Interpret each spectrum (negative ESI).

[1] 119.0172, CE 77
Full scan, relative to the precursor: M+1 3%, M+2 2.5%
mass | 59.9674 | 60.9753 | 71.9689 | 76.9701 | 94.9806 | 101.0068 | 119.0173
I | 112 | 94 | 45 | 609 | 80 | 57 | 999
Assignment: Ion formula probably C4H7O2S-. Class: Sulfonyls. It comes off at 979 s.
Peak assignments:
  m/z 60.9753 CHOS-
  m/z 76.9701 CHO2S-
  m/z 101.0068 C4H5OS-
  m/z 119.0173 C4H7O2S- (precursor)

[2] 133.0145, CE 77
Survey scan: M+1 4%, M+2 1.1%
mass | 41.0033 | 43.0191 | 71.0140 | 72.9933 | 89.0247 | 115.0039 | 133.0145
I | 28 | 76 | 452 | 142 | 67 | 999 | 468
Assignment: Level 2: Malic acid | C4H6O5 | [M-H]- | O=C(O)CC(O)C(=O)O. Compound class: Organic acids and derivatives / Hydroxy acids and derivatives. It comes off at 978 s.
Peak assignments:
  m/z 41.0033 C2HO-
  m/z 43.0191 C2H3O-
  m/z 71.0140 C3H3O2-
  m/z 72.9933 C2HO3-
  m/z 89.0247 C3H5O3-
  m/z 115.0039 C4H3O4-
  m/z 133.0145 C4H5O5- (precursor)

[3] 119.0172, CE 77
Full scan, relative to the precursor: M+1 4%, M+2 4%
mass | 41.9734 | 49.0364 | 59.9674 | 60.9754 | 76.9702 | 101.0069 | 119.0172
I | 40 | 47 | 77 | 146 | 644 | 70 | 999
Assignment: Ion formula probably C4H7O2S-. Class: Sulfonyls. It comes off at 987 s.
Peak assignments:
  m/z 60.9754 CHOS-
  m/z 76.9702 CHO2S-
  m/z 101.0069 C4H5OS-
  m/z 119.0172 C4H7O2S- (precursor)

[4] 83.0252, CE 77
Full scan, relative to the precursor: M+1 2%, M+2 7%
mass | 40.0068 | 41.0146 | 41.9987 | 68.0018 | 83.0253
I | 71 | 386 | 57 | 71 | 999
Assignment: C3H3N2O-; most likely C3H4N2O as [M-H]-. No structure assigned. It comes off at 981 s.
Peak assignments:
  m/z 41.9987 CNO-
  m/z 68.0018 C2N2O-•
  m/z 83.0253 C3H3N2O- (precursor)
Candidates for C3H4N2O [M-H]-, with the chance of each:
  N-cyanoacetamide, CC(=O)NC#N (0.43)
  none of these (0.57)

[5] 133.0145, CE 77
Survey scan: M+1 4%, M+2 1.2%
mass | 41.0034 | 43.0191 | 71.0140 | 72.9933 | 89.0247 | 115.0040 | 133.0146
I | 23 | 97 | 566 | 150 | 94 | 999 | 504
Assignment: [M-H]-, C4H6O5, O=C(O)CC(O)C(=O)O, Malic acid [level 2]. It comes off at 985 s.
Peak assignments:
  m/z 41.0034 C2HO-
  m/z 43.0191 C2H3O-
  m/z 71.0140 C3H3O2-
  m/z 72.9933 C2HO3-
  m/z 89.0247 C3H5O3-
  m/z 115.0040 C4H3O4-
  m/z 133.0146 C4H5O5- (precursor)

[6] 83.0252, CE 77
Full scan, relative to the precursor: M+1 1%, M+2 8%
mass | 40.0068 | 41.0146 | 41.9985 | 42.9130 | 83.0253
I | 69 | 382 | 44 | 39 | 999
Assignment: C3H3N2O-; most likely C3H4N2O as [M-H]-. No structure assigned. It comes off at 984 s.
Peak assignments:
  m/z 41.9985 CNO-
  m/z 83.0253 C3H3N2O- (precursor)
Candidates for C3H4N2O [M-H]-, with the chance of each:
  N-cyanoacetamide, CC(=O)NC#N (0.32)
  none of these (0.68)

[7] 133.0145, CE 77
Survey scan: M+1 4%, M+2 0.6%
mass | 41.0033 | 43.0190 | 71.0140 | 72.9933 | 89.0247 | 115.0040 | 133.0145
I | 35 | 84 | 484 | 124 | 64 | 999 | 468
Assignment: Malic acid, C4H6O5, [M-H]-, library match (level 2). SMILES O=C(O)CC(O)C(=O)O. It comes off at 982 s.
Peak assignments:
  m/z 41.0033 C2HO-
  m/z 43.0190 C2H3O-
  m/z 71.0140 C3H3O2-
  m/z 72.9933 C2HO3-
  m/z 89.0247 C3H5O3-
  m/z 115.0040 C4H3O4-
  m/z 133.0145 C4H5O5- (precursor)

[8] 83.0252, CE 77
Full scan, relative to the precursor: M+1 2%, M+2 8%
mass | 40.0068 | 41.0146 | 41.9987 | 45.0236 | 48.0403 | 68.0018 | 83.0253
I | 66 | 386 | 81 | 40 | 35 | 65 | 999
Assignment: C3H3N2O-; most likely C3H4N2O as [M-H]-. No structure assigned. It comes off at 987 s.
Peak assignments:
  m/z 41.9987 CNO-
  m/z 68.0018 C2N2O-•
  m/z 83.0253 C3H3N2O- (precursor)
Candidates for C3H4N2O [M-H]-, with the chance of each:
  N-cyanoacetamide, CC(=O)NC#N (0.43)
  none of these (0.57)

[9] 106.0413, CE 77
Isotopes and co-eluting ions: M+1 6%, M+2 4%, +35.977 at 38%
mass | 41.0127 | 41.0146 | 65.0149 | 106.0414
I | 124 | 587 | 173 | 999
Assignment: C5H4N3-; most likely C5H5N3 as [M-H]-. No structure assigned. It comes off at 986 s.
Peak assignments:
  m/z 65.0149 C3HN2-
  m/z 106.0414 C5H4N3- (precursor)
Candidates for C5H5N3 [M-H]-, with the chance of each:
  5-methyl-1H-pyrazole-3-carbonitrile, Cc1cc(C#N)n[nH]1 (0.05)
  5-ethynyl-1H-imidazol-2-amine, C#Cc1cnc(N)[nH]1 (0.05)
  2-(1-aminoethylidene)propanedinitrile, CC(N)=C(C#N)C#N (0.04)
  5-methyl-1H-pyrazole-4-carbonitrile, Cc1[nH]ncc1C#N (0.04)
  5-methyl-1H-imidazole-4-carbonitrile, Cc1[nH]cnc1C#N (0.03)
  none of these (0.79)

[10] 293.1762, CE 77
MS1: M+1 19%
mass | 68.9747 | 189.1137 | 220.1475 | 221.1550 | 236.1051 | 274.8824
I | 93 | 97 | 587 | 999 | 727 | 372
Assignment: Level 4: C17H25O4-. It comes off at 985 s.
Peak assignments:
  m/z 189.1137 C9H17O4-
  m/z 220.1475 C14H20O2-•
  m/z 221.1550 C14H21O2-
  m/z 236.1051 C13H16O4-•

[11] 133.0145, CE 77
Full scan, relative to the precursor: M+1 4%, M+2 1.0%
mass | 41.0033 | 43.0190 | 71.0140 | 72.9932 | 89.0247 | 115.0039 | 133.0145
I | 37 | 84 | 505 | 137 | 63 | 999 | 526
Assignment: [M-H]-, C4H6O5, O=C(O)CC(O)C(=O)O, Malic acid [level 2]. Compound class: Organic acids and derivatives > Hydroxy acids and derivatives. It comes off at 988 s.
Peak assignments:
  m/z 41.0033 C2HO-
  m/z 43.0190 C2H3O-
  m/z 71.0140 C3H3O2-
  m/z 72.9932 C2HO3-
  m/z 89.0247 C3H5O3-
  m/z 115.0039 C4H3O4-
  m/z 133.0145 C4H5O5- (precursor)

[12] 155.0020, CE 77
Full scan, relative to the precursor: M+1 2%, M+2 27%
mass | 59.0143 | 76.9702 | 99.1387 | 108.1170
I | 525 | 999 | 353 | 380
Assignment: The ion is C3H7O5S-. It comes off at 989 s.
Peak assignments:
  m/z 59.0143 C2H3O2-
  m/z 76.9702 CHO2S-

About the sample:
Species: Escherichia coli
Mass spectrometer: Thermo Orbitrap Exploris 240
Strain: clinical isolate
Material: bacterial cell pellet
Time: 2 h
Dose: 4x MIC
Project: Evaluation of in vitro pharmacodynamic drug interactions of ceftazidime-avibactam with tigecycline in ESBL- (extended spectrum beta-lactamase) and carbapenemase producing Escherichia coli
